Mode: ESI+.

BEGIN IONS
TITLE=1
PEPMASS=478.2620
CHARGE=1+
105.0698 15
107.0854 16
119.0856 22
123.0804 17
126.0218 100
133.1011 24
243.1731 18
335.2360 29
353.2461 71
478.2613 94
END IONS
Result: The ion is C26H40NO5S+. (p = 0.99). RT 4.6 min.
Assigned peaks: 105.0698 C8H9+; 107.0854 C8H11+; 119.0856 C9H11+; 123.0804 C8H11O+; 126.0218 C2H8NO3S+; 133.1011 C10H13+; 335.2360 C24H31O+; 353.2461 C24H33O2+; 478.2613 precursor

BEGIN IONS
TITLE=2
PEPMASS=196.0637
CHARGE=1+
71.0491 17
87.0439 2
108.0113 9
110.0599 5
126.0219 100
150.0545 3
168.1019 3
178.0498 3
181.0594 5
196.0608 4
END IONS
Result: Likely formula C6H13NO4S ([M+H]+, ion C6H14NO4S+). (p = 0.96). RT 1.1 min.
Ranked candidates for C6H13NO4S [M+H]+: 2-(butanoylamino)ethanesulfonic acid, CCCC(=O)NCCS(=O)(=O)O (in silico): 0.21; something else: 0.79
Assigned peaks: 71.0491 C4H7O+; 108.0113 C2H6NO2S+ (C4H8O2 lost); 110.0599 C6H8NO+ (H6O3S lost); 126.0219 C2H8NO3S+ (C4H6O lost)

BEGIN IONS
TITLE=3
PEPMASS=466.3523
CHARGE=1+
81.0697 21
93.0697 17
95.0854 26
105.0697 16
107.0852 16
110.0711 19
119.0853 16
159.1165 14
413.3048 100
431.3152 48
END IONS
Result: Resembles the [M+NH4]+ spectrum of 12-Ketolithocholic acid (CC(CCC(=O)O)C1CCC2C3CCC4CC(O)CCC4(C)C3CC(=O)C12C, m/z 408.3108); the precursor differs by +C3H6O. 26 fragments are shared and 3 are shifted. That gives C27H44O5 ([M+NH4]+). The scaffold is a hypothesis. RT 5.7 min.
Assigned peaks: 81.0697 C6H9+; 93.0697 C7H9+; 95.0854 C7H11+; 105.0697 C8H9+; 107.0852 C8H11+; 119.0853 C9H11+; 159.1165 C12H15+; 413.3048 C27H41O3+ (2 H2O + NH3 lost); 431.3152 C27H43O4+ (H2O + NH3 lost)

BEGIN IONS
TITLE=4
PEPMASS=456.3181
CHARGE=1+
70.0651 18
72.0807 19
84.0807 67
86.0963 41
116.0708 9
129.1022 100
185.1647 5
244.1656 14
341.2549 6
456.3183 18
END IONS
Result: Likely formula C22H41N5O5 ([M+H]+, ion C22H42N5O5+). (p = 1.00). RT 3.1 min.
Ranked candidates for C22H41N5O5 [M+H]+: CCC(C)C(N)C(=O)NC(C(=O)NC(CCCCN)C(=O)N1CCCC1C(=O)O)C(C)C (in silico): 0.18; something else: 0.82
Assigned peaks: 70.0651 C4H8N+; 72.0807 C4H10N+; 84.0807 C5H10N+; 86.0963 C5H12N+; 116.0708 C5H10NO2+; 129.1022 C6H13N2O+; 185.1647 C10H21N2O+; 244.1656 C11H22N3O3+; 341.2549 C17H33N4O3+; 456.3183 precursor

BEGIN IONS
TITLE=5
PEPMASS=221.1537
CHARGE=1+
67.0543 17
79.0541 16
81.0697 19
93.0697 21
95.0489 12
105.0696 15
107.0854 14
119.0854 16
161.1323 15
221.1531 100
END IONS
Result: Precursor ion composition C14H21O2+; no structure assigned. RT 4.3 min.
Assigned peaks: 67.0543 C5H7+; 79.0541 C6H7+; 81.0697 C6H9+; 93.0697 C7H9+; 95.0489 C6H7O+; 105.0696 C8H9+; 107.0854 C8H11+; 119.0854 C9H11+; 161.1323 C12H17+ (C2H4O2 lost); 221.1531 precursor

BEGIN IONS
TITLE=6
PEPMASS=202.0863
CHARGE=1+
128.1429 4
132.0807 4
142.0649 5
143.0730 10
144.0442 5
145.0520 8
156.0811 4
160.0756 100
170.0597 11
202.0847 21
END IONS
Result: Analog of Methyl-2-hydroxy-3-(1H-indol-2-yl)propanoate (COC(=O)C(O)Cc1cc2ccccc2[nH]1); mass difference -18.0106, -H2O. (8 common, 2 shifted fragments) Ion formula C12H12NO2+. Treat the relationship as a lead only. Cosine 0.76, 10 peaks. RT 3.8 min.
Assigned peaks: 132.0807 C9H10N+ (C3H2O2 lost); 142.0649 C10H8N+ (C2H4O2 lost); 143.0730 C10H9N+•; 144.0442 C9H6NO+ (C3H6O lost); 160.0756 C10H10NO+ (C2H2O lost); 170.0597 C11H8NO+ (CH4O lost); 202.0847 precursor

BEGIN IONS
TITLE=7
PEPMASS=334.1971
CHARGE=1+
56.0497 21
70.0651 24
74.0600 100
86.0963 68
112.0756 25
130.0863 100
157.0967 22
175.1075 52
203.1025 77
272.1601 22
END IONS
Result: Likely formula C14H27N3O6 ([M+H]+, ion C14H28N3O6+). (p = 0.91). RT 3.2 min.
Ranked candidates for C14H27N3O6 [M+H]+: Thr-Thr-Leu, CC(C)CC(NC(=O)C(NC(=O)C(N)C(C)O)C(C)O)C(=O)O: 0.18; Thr-Thr-Ile, CCC(C)C(NC(=O)C(NC(=O)C(N)C(C)O)C(C)O)C(=O)O: 0.07; something else: 0.75
Assigned peaks: 56.0497 C3H6N+; 70.0651 C4H8N+; 74.0600 C3H8NO+; 86.0963 C5H12N+; 112.0756 C6H10NO+; 130.0863 C6H12NO2+; 157.0967 C7H13N2O2+; 175.1075 C7H15N2O3+; 203.1025 C8H15N2O4+; 272.1601 C12H22N3O4+ (C2H6O2 lost)

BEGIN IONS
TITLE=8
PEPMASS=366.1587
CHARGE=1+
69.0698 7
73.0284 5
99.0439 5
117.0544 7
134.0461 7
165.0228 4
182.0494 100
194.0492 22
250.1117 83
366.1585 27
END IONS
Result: Likely formula C16H23N5O3S ([M+H]+, ion C16H24N5O3S+). Likely class: Purine nucleosides. (p = 0.93). RT 5.6 min.
Ranked candidates for C16H23N5O3S [M+H]+: CSc1nc(NCC=C(C)C)c2ncn(C3CC(O)C(CO)O3)c2n1 (in silico): 0.19; something else: 0.81
Assigned peaks: 69.0698 C5H9+; 73.0284 C3H5O2+; 99.0439 C5H7O2+; 117.0544 C5H9O3+; 134.0461 C5H4N5+; 165.0228 C6H5N4S+; 182.0494 C6H8N5S+; 194.0492 C7H8N5S+; 250.1117 C11H16N5S+; 366.1585 precursor

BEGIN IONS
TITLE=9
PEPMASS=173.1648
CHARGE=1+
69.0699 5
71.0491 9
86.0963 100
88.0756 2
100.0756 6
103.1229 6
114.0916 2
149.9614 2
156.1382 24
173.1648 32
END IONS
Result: Likely formula C9H20N2O ([M+H]+, ion C9H21N2O+). Likely class: Carboximidic acids and derivatives. (p = 0.99). RT 1.3 min.
Ranked candidates for C9H20N2O [M+H]+: N-(5-aminopentyl)butanamide, CCCC(=O)NCCCCCN (in silico): 0.11; N-(5-aminopentyl)-2-methylpropanamide, CC(C)C(=O)NCCCCCN: 0.05; something else: 0.84
Assigned peaks: 69.0699 C5H9+; 71.0491 C4H7O+; 86.0963 C5H12N+ (C4H9NO lost); 100.0756 C5H10NO+ (C4H11N lost); 103.1229 C5H15N2+ (C4H6O lost); 156.1382 C9H18NO+ (NH3 lost); 173.1648 precursor

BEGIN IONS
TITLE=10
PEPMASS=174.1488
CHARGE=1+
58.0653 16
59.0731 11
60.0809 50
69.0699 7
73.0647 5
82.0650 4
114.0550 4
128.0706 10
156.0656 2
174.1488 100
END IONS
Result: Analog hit: Valine betaine | CC(C)C(C(=O)[O-])[N+](C)(C)C | [M+H]+ | delta +14.0157 | +CH2. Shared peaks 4, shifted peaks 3. Likely C9H19NO2, observed as [M+H]+. The link is tentative. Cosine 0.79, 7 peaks. RT 1.1 min.
Assigned peaks: 58.0653 C3H8N+; 60.0809 C3H10N+; 69.0699 C5H9+; 73.0647 C4H9O+; 174.1488 precursor

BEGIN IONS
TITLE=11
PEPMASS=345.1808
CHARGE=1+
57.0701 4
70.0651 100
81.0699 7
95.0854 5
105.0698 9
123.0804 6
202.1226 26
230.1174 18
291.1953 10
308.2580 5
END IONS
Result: Likely formula C19H24N2O4 ([M+H]+, ion C19H25N2O4+). (p = 0.90). RT 5.0 min.
Ranked candidates for C19H24N2O4 [M+H]+: O=C(O)C1CCCN1C(=O)C1CCCN1C(=O)CCc1ccccc1 (in silico): 0.15; something else: 0.85
Assigned peaks: 57.0701 C4H9+; 70.0651 C4H8N+; 81.0699 C6H9+; 95.0854 C7H11+; 105.0698 C8H9+; 123.0804 C8H11O+; 202.1226 C13H16NO+; 230.1174 C14H16NO2+

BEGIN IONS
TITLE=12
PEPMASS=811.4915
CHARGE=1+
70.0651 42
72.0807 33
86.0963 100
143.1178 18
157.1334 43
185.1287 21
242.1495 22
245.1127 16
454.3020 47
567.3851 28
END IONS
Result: Likely formula C38H66N8O11 ([M+H]+, ion C38H67N8O11+). (p = 0.94). RT 4.6 min.
Assigned peaks: 70.0651 C4H8N+; 72.0807 C4H10N+; 86.0963 C5H12N+; 143.1178 C7H15N2O+; 157.1334 C8H17N2O+; 185.1287 C9H17N2O2+; 242.1495 C11H20N3O3+; 245.1127 C10H17N2O5+

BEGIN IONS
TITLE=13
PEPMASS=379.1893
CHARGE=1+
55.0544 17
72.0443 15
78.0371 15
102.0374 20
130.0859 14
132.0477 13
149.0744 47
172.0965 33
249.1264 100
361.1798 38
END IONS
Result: Likely formula C16H30N2O6S ([M+H]+, ion C16H31N2O6S+). (p = 0.96). RT 4.2 min.
Ranked candidates for C16H30N2O6S [M+H]+: CCC(O)CC(=O)SCCNC(=O)CCNC(=O)C(O)C(C)(C)CO (in silico): 0.17; something else: 0.83
Assigned peaks: 55.0544 C4H7+; 72.0443 C3H6NO+; 78.0371 C2H8NS+; 102.0374 C4H8NS+; 130.0859 C6H12NO2+; 132.0477 C5H10NOS+; 149.0744 C5H13N2OS+; 172.0965 C8H14NO3+; 249.1264 C10H21N2O3S+; 361.1798 C16H29N2O5S+ (H2O lost)

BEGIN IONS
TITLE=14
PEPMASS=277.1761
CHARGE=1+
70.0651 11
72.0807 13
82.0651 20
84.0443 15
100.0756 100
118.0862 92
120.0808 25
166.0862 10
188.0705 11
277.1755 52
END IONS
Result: Likely formula C12H24N2O5 ([M+H]+, ion C12H25N2O5+). Likely class: Carboxylic acids and derivatives. (p = 0.95). RT 2.9 min.
Assigned peaks: 70.0651 C4H8N+; 72.0807 C4H10N+; 82.0651 C5H8N+; 84.0443 C4H6NO+; 100.0756 C5H10NO+; 118.0862 C5H12NO2+; 120.0808 C8H10N+; 166.0862 C9H12NO2+; 277.1755 precursor

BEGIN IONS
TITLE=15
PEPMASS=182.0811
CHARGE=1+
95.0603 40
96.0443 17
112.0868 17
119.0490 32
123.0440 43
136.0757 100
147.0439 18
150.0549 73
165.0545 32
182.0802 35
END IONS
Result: The ion is C9H12NO3+. (p = 1.00). RT 1.1 min.
Assigned peaks: 96.0443 C5H6NO+ (C4H6O2 lost); 119.0490 C8H7O+ (CH5NO2 lost); 123.0440 C7H7O2+ (C2H5NO lost); 136.0757 C8H10NO+ (CH2O2 lost); 147.0439 C9H7O2+ (H2O + NH3 lost); 150.0549 C8H8NO2+ (CH4O lost); 165.0545 C9H9O3+ (NH3 lost); 182.0802 precursor

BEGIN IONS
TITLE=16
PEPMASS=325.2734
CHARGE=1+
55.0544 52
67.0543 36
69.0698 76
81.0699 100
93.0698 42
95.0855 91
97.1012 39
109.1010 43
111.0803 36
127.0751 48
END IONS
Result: The ion is C20H37O3+. (p = 0.99). RT 5.2 min.
Assigned peaks: 55.0544 C4H7+; 67.0543 C5H7+; 69.0698 C5H9+; 81.0699 C6H9+; 93.0698 C7H9+; 95.0855 C7H11+; 97.1012 C7H13+; 109.1010 C8H13+; 111.0803 C7H11O+; 127.0751 C7H11O2+

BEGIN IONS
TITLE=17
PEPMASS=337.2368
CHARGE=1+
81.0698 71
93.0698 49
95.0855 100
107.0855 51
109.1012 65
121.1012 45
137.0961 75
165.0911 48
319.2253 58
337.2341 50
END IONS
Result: Not annotated. RT 5.2 min.

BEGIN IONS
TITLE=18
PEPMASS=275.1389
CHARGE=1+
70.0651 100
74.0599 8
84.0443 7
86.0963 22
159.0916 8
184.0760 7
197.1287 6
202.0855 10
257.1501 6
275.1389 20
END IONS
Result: Likely formula C15H18N2O3 ([M+H]+, ion C15H19N2O3+). (p = 0.87). RT 3.8 min.
Assigned peaks: 70.0651 C4H8N+; 74.0599 C3H8NO+; 84.0443 C4H6NO+; 86.0963 C5H12N+; 159.0916 C10H11N2+; 184.0760 C12H10NO+ (C3H9NO2 lost); 202.0855 C12H12NO2+ (C3H7NO lost); 275.1389 precursor

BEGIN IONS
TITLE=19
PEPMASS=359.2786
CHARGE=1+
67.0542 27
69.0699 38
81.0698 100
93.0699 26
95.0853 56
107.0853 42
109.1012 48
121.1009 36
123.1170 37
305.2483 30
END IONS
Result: Likely formula C20H38O5 ([M+H]+, ion C20H39O5+). (p = 0.92). RT 5.1 min.
Assigned peaks: 67.0542 C5H7+; 69.0699 C5H9+; 81.0698 C6H9+; 93.0699 C7H9+; 95.0853 C7H11+; 107.0853 C8H11+; 109.1012 C8H13+; 121.1009 C9H13+; 123.1170 C9H15+; 305.2483 C20H33O2+ (3 H2O lost)

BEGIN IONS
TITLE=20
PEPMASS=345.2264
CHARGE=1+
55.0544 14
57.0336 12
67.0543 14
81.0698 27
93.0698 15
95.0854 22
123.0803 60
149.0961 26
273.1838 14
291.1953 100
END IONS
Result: Likely formula C18H32O6 ([M+H]+, ion C18H33O6+). (p = 0.89). RT 5.0 min.
Ranked candidates for C18H32O6 [M+H]+: delta14-10-PhytoF, CCC(O)C=CC1OC(C(O)CCCCCCCC(=O)O)CC1O: 0.07; FA 18:2+4O, CCC(O)C1CC(O)C(C=CC(O)CCCCCCCC(=O)O)O1: 0.06; delta10-13-PhytoF, CCC1OC(C(O)C=CC(O)CCCCCCCC(=O)O)CC1O: 0.04; delta14-9-PhytoF, CCC(O)C=CC(O)C1CC(O)C(CCCCCCCC(=O)O)O1: 0.04; something else: 0.79
Assigned peaks: 55.0544 C4H7+; 57.0336 C3H5O+; 67.0543 C5H7+; 81.0698 C6H9+; 93.0698 C7H9+; 95.0854 C7H11+; 123.0803 C8H11O+; 149.0961 C10H13O+; 273.1838 C18H25O2+ (H8O4 lost); 291.1953 C18H27O3+ (3 H2O lost)

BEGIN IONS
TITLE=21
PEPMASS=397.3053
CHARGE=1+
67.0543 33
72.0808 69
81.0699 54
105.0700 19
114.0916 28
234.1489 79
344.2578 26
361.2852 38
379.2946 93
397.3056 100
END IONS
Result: Likely formula C22H40N2O4 ([M+H]+, ion C22H41N2O4+). (p = 0.83). RT 4.7 min.
Assigned peaks: 67.0543 C5H7+; 72.0808 C4H10N+; 81.0699 C6H9+; 105.0700 C8H9+; 114.0916 C6H12NO+; 344.2578 C22H34NO2+ (2 H2O + NH3 lost); 361.2852 C22H37N2O2+ (2 H2O lost); 379.2946 C22H39N2O3+ (H2O lost); 397.3056 precursor

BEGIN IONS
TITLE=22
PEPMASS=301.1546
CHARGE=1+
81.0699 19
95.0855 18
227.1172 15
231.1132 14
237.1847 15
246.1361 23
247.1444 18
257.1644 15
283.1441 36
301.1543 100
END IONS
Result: Likely formula C17H20N2O3 ([M+H]+, ion C17H21N2O3+). (p = 0.77). RT 5.6 min.
Ranked candidates for C17H20N2O3 [M+H]+: C=CC1=C(C)C(=O)NC1=CC1=NC(C)C(CCC(=O)O)=C1C: 0.17; C=CC1=C(C)C(=Cc2[nH]c(C)c(CCC(=O)O)c2C)NC1=O: 0.06; something else: 0.77
Assigned peaks: 81.0699 C6H9+; 95.0855 C7H11+; 227.1172 C14H15N2O+ (C3H6O2 lost); 231.1132 C13H15N2O2+ (C4H6O lost); 246.1361 C14H18N2O2+•; 247.1444 C14H19N2O2+ (C3H2O lost); 257.1644 C16H21N2O+ (CO2 lost); 283.1441 C17H19N2O2+ (H2O lost); 301.1543 precursor

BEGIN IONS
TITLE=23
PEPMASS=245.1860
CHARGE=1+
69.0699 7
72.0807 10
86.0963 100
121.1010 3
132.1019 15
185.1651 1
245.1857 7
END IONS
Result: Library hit: H-Leu-Ile-OH; C12H24N2O3; [M+H]+; CCC(C)C(NC(=O)C(N)CC(C)C)C(=O)O. A positional isomer or stereoisomer could give the same spectrum. Class: Organic acids and derivatives / Carboxylic acids and derivatives. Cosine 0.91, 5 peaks. RT 4.1 min.
Assigned peaks: 69.0699 C5H9+; 72.0807 C4H10N+; 86.0963 C5H12N+; 132.1019 C6H14NO2+; 185.1651 C10H21N2O+ (C2H4O2 lost); 245.1857 precursor

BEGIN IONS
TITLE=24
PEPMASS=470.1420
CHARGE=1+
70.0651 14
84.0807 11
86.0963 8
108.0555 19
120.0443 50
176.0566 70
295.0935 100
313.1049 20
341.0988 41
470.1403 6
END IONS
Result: Likely formula C20H19N7O7 ([M+H]+, ion C20H20N7O7+). Likely class: Carboxylic acids and derivatives. (p = 0.96). RT 3.1 min.
Ranked candidates for C20H19N7O7 [M+H]+: N=c1nc(O)c2nc(CN(C=O)c3ccc(C(=O)NC(CCC(=O)O)C(=O)O)cc3)cnc2[nH]1: 0.45; something else: 0.55
Assigned peaks: 70.0651 C4H8N+; 84.0807 C5H10N+; 86.0963 C5H12N+; 108.0555 C5H6N3+; 120.0443 C7H6NO+; 176.0566 C7H6N5O+; 295.0935 C14H11N6O2+; 313.1049 C14H13N6O3+; 341.0988 C15H13N6O4+; 470.1403 precursor

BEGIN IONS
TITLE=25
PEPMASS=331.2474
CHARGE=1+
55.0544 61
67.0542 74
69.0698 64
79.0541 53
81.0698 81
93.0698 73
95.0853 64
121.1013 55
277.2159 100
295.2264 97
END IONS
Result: Likely formula C18H34O5 ([M+H]+, ion C18H35O5+). (p = 0.99). RT 5.7 min.
Assigned peaks: 55.0544 C4H7+; 67.0542 C5H7+; 69.0698 C5H9+; 79.0541 C6H7+; 81.0698 C6H9+; 93.0698 C7H9+; 95.0853 C7H11+; 121.1013 C9H13+; 277.2159 C18H29O2+ (3 H2O lost); 295.2264 C18H31O3+ (2 H2O lost)

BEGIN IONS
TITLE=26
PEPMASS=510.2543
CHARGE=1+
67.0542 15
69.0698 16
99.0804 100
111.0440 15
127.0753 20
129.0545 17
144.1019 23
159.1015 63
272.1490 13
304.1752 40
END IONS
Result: Precursor ion composition C22H40NO12+; no structure assigned. RT 4.0 min.
Assigned peaks: 67.0542 C5H7+; 69.0698 C5H9+; 99.0804 C6H11O+; 111.0440 C6H7O2+; 127.0753 C7H11O2+; 129.0545 C6H9O3+; 159.1015 C8H15O3+; 272.1490 C13H22NO5+; 304.1752 C14H26NO6+

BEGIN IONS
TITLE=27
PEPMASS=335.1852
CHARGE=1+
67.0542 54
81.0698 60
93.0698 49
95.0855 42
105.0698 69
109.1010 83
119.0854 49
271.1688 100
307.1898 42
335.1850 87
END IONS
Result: The ion is C19H27O5+. (p = 0.99). RT 4.6 min.
Assigned peaks: 67.0542 C5H7+; 81.0698 C6H9+; 93.0698 C7H9+; 95.0855 C7H11+; 105.0698 C8H9+; 109.1010 C8H13+; 119.0854 C9H11+; 271.1688 C18H23O2+ (CH2O2 + H2O lost); 307.1898 C18H27O4+ (CO lost); 335.1850 precursor

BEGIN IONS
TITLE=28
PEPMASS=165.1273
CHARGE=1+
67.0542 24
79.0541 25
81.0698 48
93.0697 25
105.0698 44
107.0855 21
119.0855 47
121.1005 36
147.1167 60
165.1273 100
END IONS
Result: The ion is C11H17O+. Likely class: Organooxygen compounds. May be an in-source fragment. (p = 1.00). RT 5.2 min.
Assigned peaks: 67.0542 C5H7+ (C6H10O lost); 79.0541 C6H7+ (C5H10O lost); 81.0698 C6H9+ (C5H8O lost); 93.0697 C7H9+ (C4H8O lost); 105.0698 C8H9+ (C3H8O lost); 107.0855 C8H11+ (C3H6O lost); 119.0855 C9H11+ (C2H6O lost); 121.1005 C9H13+ (C2H4O lost); 147.1167 C11H15+ (H2O lost); 165.1273 precursor

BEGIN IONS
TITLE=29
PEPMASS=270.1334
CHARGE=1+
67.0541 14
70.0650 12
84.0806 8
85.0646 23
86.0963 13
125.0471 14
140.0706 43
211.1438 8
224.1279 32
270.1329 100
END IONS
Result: Likely formula C13H19NO5 ([M+H]+, ion C13H20NO5+). (p = 0.90). RT 3.1 min.
Assigned peaks: 67.0541 C5H7+; 70.0650 C4H8N+; 84.0806 C5H10N+; 85.0646 C5H9O+; 86.0963 C5H12N+; 125.0471 C6H7NO2+•; 140.0706 C7H10NO2+; 224.1279 C12H18NO3+ (CH2O2 lost); 270.1329 precursor

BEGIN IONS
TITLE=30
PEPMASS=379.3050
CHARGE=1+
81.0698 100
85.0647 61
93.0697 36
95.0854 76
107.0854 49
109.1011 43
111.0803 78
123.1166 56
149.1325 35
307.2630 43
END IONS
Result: Likely formula C20H42O6 ([M+H]+, ion C20H43O6+). (p = 0.95). RT 4.7 min.
Assigned peaks: 81.0698 C6H9+; 85.0647 C5H9O+; 93.0697 C7H9+; 95.0854 C7H11+; 107.0854 C8H11+; 109.1011 C8H13+; 111.0803 C7H11O+; 123.1166 C9H15+; 149.1325 C11H17+; 307.2630 C20H35O2+ (H8O4 lost)

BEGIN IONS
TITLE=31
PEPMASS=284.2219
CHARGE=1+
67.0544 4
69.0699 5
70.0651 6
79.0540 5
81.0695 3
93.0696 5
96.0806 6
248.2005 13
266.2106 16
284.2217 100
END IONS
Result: Likely formula C16H29NO3 ([M+H]+, ion C16H30NO3+). (p = 0.84). RT 4.2 min.
Assigned peaks: 67.0544 C5H7+; 69.0699 C5H9+; 70.0651 C4H8N+; 79.0540 C6H7+; 81.0695 C6H9+; 93.0696 C7H9+; 96.0806 C6H10N+; 248.2005 C16H26NO+ (2 H2O lost); 266.2106 C16H28NO2+ (H2O lost); 284.2217 precursor

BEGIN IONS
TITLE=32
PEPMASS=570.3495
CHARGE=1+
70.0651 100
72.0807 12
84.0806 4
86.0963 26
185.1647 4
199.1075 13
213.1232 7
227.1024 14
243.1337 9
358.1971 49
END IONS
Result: Likely formula C27H47N5O8 ([M+H]+, ion C27H48N5O8+). Likely class: Polypeptides. (p = 0.99). RT 4.4 min.
Assigned peaks: 70.0651 C4H8N+; 72.0807 C4H10N+; 84.0806 C5H10N+; 86.0963 C5H12N+; 199.1075 C9H15N2O3+; 213.1232 C10H17N2O3+; 227.1024 C10H15N2O4+; 243.1337 C11H19N2O4+; 358.1971 C16H28N3O6+

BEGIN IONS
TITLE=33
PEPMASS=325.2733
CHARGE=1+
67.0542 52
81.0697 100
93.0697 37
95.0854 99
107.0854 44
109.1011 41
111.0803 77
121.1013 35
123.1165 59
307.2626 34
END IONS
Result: Level 3: related to FA 18:2;O, with +C2H4 (+28.0313 Da). (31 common, 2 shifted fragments) Ion C20H37O3+, neutral C20H36O3. Most simply C2H4 more (chain two carbons longer, or two methyls), position undetermined. Treat the relationship as a lead only. RT 4.7 min.
Assigned peaks: 67.0542 C5H7+; 81.0697 C6H9+; 93.0697 C7H9+; 95.0854 C7H11+; 107.0854 C8H11+; 109.1011 C8H13+; 111.0803 C7H11O+; 121.1013 C9H13+; 123.1165 C9H15+; 307.2626 C20H35O2+ (H2O lost)

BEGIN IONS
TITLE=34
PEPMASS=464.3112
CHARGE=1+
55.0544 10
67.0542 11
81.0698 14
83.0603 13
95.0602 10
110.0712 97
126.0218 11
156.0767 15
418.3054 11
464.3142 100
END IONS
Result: The ion is C25H42N3O5+. Likely class: Carboxylic acids and derivatives. (p = 0.98). RT 5.3 min.
Assigned peaks: 55.0544 C4H7+; 67.0542 C5H7+; 81.0698 C6H9+; 83.0603 C4H7N2+; 95.0602 C5H7N2+; 110.0712 C5H8N3+; 156.0767 C6H10N3O2+; 418.3054 C24H40N3O3+ (CH2O2 lost); 464.3142 precursor

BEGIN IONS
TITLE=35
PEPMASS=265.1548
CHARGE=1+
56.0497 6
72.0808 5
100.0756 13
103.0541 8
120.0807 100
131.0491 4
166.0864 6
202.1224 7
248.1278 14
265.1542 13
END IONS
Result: The ion is C14H21N2O3+. (p = 1.00). RT 3.5 min.
Assigned peaks: 56.0497 C3H6N+; 72.0808 C4H10N+; 100.0756 C5H10NO+; 103.0541 C8H7+; 120.0807 C8H10N+; 131.0491 C9H7O+; 166.0864 C9H12NO2+ (C5H9NO lost); 202.1224 C13H16NO+ (CH5NO2 lost); 248.1278 C14H18NO3+ (NH3 lost); 265.1542 precursor

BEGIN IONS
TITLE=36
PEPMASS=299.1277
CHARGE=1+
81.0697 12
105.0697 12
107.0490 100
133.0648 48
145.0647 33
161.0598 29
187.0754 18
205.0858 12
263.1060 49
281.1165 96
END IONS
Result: Level 3: C18H18O4 | [M+H]+ | Enterolactone or isomer | O=C1OCC(Cc2cccc(O)c2)C1Cc1cccc(O)c1. RT 4.4 min.
Assigned peaks: 107.0490 C7H7O+; 133.0648 C9H9O+; 145.0647 C10H9O+; 161.0598 C10H9O2+; 187.0754 C12H11O2+; 205.0858 C12H13O3+ (C6H6O lost); 263.1060 C18H15O2+ (2 H2O lost); 281.1165 C18H17O3+ (H2O lost)

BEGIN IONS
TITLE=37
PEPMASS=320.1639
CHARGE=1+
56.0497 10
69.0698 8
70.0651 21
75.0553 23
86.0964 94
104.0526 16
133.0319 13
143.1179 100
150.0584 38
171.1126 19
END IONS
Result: Likely formula C13H25N3O4S ([M+H]+, ion C13H26N3O4S+). (p = 0.98). RT 3.6 min.
Ranked candidates for C13H25N3O4S [M+H]+: Gly-Ile-Met, CCC(C)C(NC(=O)CN)C(=O)NC(CCSC)C(=O)O: 0.18; something else: 0.82
Assigned peaks: 56.0497 C3H6N+; 69.0698 C5H9+; 70.0651 C4H8N+; 75.0553 C2H7N2O+; 86.0964 C5H12N+; 104.0526 C4H10NS+; 133.0319 C5H9O2S+; 143.1179 C7H15N2O+; 150.0584 C5H12NO2S+; 171.1126 C8H15N2O2+

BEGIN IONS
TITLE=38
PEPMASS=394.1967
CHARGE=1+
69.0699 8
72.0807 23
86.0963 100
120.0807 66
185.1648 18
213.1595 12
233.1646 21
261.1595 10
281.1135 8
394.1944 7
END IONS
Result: Likely formula C19H27N3O6 ([M+H]+, ion C19H28N3O6+). (p = 0.97). RT 3.6 min.
Ranked candidates for C19H27N3O6 [M+H]+: Ile-Phe-Asp, CCC(C)C(N)C(=O)NC(Cc1ccccc1)C(=O)NC(CC(=O)O)C(=O)O: 0.51; Leu-Phe-Asp, CC(C)CC(N)C(=O)NC(Cc1ccccc1)C(=O)NC(CC(=O)O)C(=O)O: 0.09; something else: 0.40
Assigned peaks: 69.0699 C5H9+; 72.0807 C4H10N+; 86.0963 C5H12N+; 120.0807 C8H10N+; 185.1648 C10H21N2O+; 213.1595 C11H21N2O2+; 233.1646 C14H21N2O+; 261.1595 C15H21N2O2+; 281.1135 C13H17N2O5+; 394.1944 precursor

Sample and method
Sample origin: Mus musculus
Mass spectrometer: Q Exactive
Genotype: heterozygous Baat knockout
Material: feces
Extract: 70% methanol
Dataset: BAAT knockout mouse metabolome
Repository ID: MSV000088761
